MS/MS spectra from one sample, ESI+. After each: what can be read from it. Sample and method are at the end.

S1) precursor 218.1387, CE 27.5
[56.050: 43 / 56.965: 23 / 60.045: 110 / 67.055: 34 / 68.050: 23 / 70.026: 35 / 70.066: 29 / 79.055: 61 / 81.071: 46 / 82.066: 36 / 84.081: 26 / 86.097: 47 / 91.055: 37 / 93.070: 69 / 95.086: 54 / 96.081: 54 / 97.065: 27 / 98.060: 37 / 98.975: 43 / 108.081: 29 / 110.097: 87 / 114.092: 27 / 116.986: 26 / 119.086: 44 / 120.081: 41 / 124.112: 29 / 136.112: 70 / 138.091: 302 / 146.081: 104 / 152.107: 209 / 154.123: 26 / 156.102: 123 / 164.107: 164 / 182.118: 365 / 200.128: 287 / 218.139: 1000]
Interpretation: The ion is C10H20NO4+. Estimated probability 1.00.
Peak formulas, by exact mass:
- m/z 218.139 precursor
- m/z 200.128 C10H18NO3+ loss of H2O
- m/z 182.118 C10H16NO2+ loss of 2 H2O
- m/z 164.107 C10H14NO+ loss of 3 H2O
- m/z 156.102 C8H14NO2+ loss of C2H6O2
- m/z 154.123 C9H16NO+ loss of CH2O2 + H2O
- m/z 152.107 C9H14NO+ loss of CH6O3
- m/z 146.081 C6H12NO3+ loss of C4H8O
- m/z 138.091 C8H12NO+ loss of C2H8O3
- m/z 136.112 C9H14N+ loss of CH6O4
- m/z 124.112 C8H14N+ loss of C2H6O4
- m/z 120.081 C8H10N+ loss of C2H10O4
- m/z 119.086 C9H11+ loss of CH9NO4
- m/z 114.092 C6H12NO+ loss of C4H8O3
- m/z 110.097 C7H12N+ loss of C3H8O4
- m/z 108.081 C7H10N+ loss of C3H10O4
- m/z 98.060 C5H8NO+ loss of C5H12O3
- m/z 97.065 C6H9O+ loss of C4H11NO3
- m/z 96.081 C6H10N+ loss of C4H10O4
- m/z 95.086 C7H11+ loss of C3H9NO4
- m/z 93.070 C7H9+ loss of C3H11NO4
- m/z 91.055 C7H7+ loss of C3H13NO4
- m/z 86.097 C5H12N+ loss of C5H8O4
- m/z 84.081 C5H10N+ loss of C5H10O4
- m/z 82.066 C5H8N+ loss of C5H12O4
- m/z 81.071 C6H9+ loss of C4H11NO4
- m/z 79.055 C6H7+ loss of C4H13NO4
- m/z 70.066 C4H8N+ loss of C6H12O4
- m/z 68.050 C4H6N+ loss of C6H14O4
- m/z 67.055 C5H7+ loss of C5H13NO4
- m/z 60.045 C2H6NO+ loss of C8H14O3
- m/z 56.050 C3H6N+ loss of C7H14O4

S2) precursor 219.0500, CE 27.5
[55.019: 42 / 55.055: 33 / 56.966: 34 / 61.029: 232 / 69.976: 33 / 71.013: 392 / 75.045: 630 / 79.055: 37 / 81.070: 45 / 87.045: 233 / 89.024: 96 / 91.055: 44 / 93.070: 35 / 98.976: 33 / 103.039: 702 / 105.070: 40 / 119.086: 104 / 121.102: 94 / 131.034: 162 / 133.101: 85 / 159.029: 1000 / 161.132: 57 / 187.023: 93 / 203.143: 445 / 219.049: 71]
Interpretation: Ion C8H11O7+, likely [M+H]+ of C8H10O7; structure open. Estimated probability 0.92.
Peak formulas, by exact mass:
- m/z 219.049 precursor
- m/z 187.023 C7H7O6+ loss of CH4O
- m/z 159.029 C6H7O5+ loss of C2H4O2
- m/z 131.034 C5H7O4+ loss of C3H4O3
- m/z 103.039 C4H7O3+ loss of C4H4O4
- m/z 89.024 C3H5O3+ loss of C5H6O4
- m/z 87.045 C4H7O2+ loss of C4H4O5
- m/z 75.045 C3H7O2+ loss of C5H4O5
- m/z 71.013 C3H3O2+ loss of C5H8O5
- m/z 61.029 C2H5O2+ loss of C6H6O5
- m/z 55.019 C3H3O+ loss of C5H8O6

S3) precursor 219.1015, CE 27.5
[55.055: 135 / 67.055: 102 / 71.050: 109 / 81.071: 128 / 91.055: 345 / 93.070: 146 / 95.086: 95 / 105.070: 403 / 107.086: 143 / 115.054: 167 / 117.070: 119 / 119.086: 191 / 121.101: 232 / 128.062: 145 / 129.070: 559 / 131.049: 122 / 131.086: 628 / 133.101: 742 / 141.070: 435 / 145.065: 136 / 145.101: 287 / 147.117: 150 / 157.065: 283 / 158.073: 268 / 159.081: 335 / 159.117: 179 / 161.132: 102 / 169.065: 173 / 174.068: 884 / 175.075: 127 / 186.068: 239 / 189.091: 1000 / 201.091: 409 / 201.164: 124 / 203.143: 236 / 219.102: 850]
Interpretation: The ion is C13H15O3+. Estimated probability 1.00.
Peak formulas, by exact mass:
- m/z 219.102 precursor
- m/z 201.091 C13H13O2+ loss of H2O
- m/z 189.091 C12H13O2+ loss of CH2O
- m/z 186.068 C12H10O2+•
- m/z 175.075 C11H11O2+ loss of C2H4O
- m/z 174.068 C11H10O2+•
- m/z 169.065 C12H9O+ loss of CH6O2
- m/z 159.081 C11H11O+ loss of C2H4O2
- m/z 158.073 C11H10O+•
- m/z 157.065 C11H9O+ loss of C2H6O2
- m/z 147.117 C11H15+ loss of C2O3
- m/z 145.101 C11H13+ loss of C2H2O3
- m/z 145.065 C10H9O+ loss of C3H6O2
- m/z 141.070 C11H9+ loss of C2H6O3
- m/z 133.101 C10H13+ loss of C3H2O3
- m/z 131.086 C10H11+ loss of C3H4O3
- m/z 131.049 C9H7O+ loss of C4H8O2
- m/z 129.070 C10H9+ loss of C3H6O3
- m/z 128.062 C10H8+•
- m/z 121.101 C9H13+ loss of C4H2O3
- m/z 119.086 C9H11+ loss of C4H4O3
- m/z 117.070 C9H9+ loss of C4H6O3
- m/z 115.054 C9H7+ loss of C4H8O3
- m/z 107.086 C8H11+ loss of C5H4O3
- m/z 105.070 C8H9+ loss of C5H6O3
- m/z 95.086 C7H11+ loss of C6H4O3
- m/z 93.070 C7H9+ loss of C6H6O3
- m/z 91.055 C7H7+ loss of C6H8O3
- m/z 81.071 C6H9+ loss of C7H6O3
- m/z 71.050 C4H7O+ loss of C9H8O2
- m/z 67.055 C5H7+ loss of C8H8O3
- m/z 55.055 C4H7+ loss of C9H8O3

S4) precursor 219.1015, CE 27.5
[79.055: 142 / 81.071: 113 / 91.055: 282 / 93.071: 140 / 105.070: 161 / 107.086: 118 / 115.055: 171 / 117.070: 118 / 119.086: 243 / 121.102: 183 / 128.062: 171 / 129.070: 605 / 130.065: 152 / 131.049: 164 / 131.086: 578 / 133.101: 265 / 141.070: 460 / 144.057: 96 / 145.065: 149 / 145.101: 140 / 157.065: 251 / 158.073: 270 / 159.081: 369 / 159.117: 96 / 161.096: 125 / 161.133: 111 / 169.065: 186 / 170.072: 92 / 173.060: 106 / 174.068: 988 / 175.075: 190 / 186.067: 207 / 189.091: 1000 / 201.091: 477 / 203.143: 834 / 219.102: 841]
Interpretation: The ion is C13H15O3+. Estimated probability 1.00.
Peak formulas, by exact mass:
- m/z 219.102 precursor
- m/z 201.091 C13H13O2+ loss of H2O
- m/z 189.091 C12H13O2+ loss of CH2O
- m/z 186.067 C12H10O2+•
- m/z 175.075 C11H11O2+ loss of C2H4O
- m/z 174.068 C11H10O2+•
- m/z 173.060 C11H9O2+ loss of C2H6O
- m/z 169.065 C12H9O+ loss of CH6O2
- m/z 161.096 C11H13O+ loss of C2H2O2
- m/z 159.081 C11H11O+ loss of C2H4O2
- m/z 158.073 C11H10O+•
- m/z 157.065 C11H9O+ loss of C2H6O2
- m/z 145.101 C11H13+ loss of C2H2O3
- m/z 145.065 C10H9O+ loss of C3H6O2
- m/z 141.070 C11H9+ loss of C2H6O3
- m/z 133.101 C10H13+ loss of C3H2O3
- m/z 131.086 C10H11+ loss of C3H4O3
- m/z 131.049 C9H7O+ loss of C4H8O2
- m/z 129.070 C10H9+ loss of C3H6O3
- m/z 128.062 C10H8+•
- m/z 121.102 C9H13+ loss of C4H2O3
- m/z 119.086 C9H11+ loss of C4H4O3
- m/z 117.070 C9H9+ loss of C4H6O3
- m/z 115.055 C9H7+ loss of C4H8O3
- m/z 107.086 C8H11+ loss of C5H4O3
- m/z 105.070 C8H9+ loss of C5H6O3
- m/z 93.071 C7H9+ loss of C6H6O3
- m/z 91.055 C7H7+ loss of C6H8O3
- m/z 81.071 C6H9+ loss of C7H6O3
- m/z 79.055 C6H7+ loss of C7H8O3

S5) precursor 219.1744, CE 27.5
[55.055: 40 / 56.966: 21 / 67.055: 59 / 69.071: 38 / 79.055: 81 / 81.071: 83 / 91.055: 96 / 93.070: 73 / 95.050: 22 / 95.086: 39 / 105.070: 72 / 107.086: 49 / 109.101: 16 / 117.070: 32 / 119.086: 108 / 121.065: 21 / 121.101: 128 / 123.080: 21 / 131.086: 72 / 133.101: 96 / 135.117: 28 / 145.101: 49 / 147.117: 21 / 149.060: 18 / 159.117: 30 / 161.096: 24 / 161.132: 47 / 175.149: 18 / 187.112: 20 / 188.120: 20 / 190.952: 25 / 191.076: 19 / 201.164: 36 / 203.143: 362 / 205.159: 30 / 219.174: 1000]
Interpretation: The ion is C15H23O+. Likely class: Benzene and substituted derivatives. Estimated probability 1.00.
Peak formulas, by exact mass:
- m/z 219.174 precursor
- m/z 205.159 C14H21O+ loss of CH2
- m/z 203.143 C14H19O+ loss of CH4
- m/z 201.164 C15H21+ loss of H2O
- m/z 175.149 C13H19+ loss of C2H4O
- m/z 161.132 C12H17+ loss of C3H6O
- m/z 161.096 C11H13O+ loss of C4H10
- m/z 159.117 C12H15+ loss of C3H8O
- m/z 147.117 C11H15+ loss of C4H8O
- m/z 145.101 C11H13+ loss of C4H10O
- m/z 135.117 C10H15+ loss of C5H8O
- m/z 133.101 C10H13+ loss of C5H10O
- m/z 131.086 C10H11+ loss of C5H12O
- m/z 123.080 C8H11O+ loss of C7H12
- m/z 121.101 C9H13+ loss of C6H10O
- m/z 121.065 C8H9O+ loss of C7H14
- m/z 119.086 C9H11+ loss of C6H12O
- m/z 117.070 C9H9+ loss of C6H14O
- m/z 109.101 C8H13+ loss of C7H10O
- m/z 107.086 C8H11+ loss of C7H12O
- m/z 105.070 C8H9+ loss of C7H14O
- m/z 95.086 C7H11+ loss of C8H12O
- m/z 95.050 C6H7O+ loss of C9H16
- m/z 93.070 C7H9+ loss of C8H14O
- m/z 91.055 C7H7+ loss of C8H16O
- m/z 81.071 C6H9+ loss of C9H14O
- m/z 79.055 C6H7+ loss of C9H16O
- m/z 69.071 C5H9+ loss of C10H14O
- m/z 67.055 C5H7+ loss of C10H16O
- m/z 55.055 C4H7+ loss of C11H16O

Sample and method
Source given for the study: Morus alba
Instrument: Q Exactive
Title: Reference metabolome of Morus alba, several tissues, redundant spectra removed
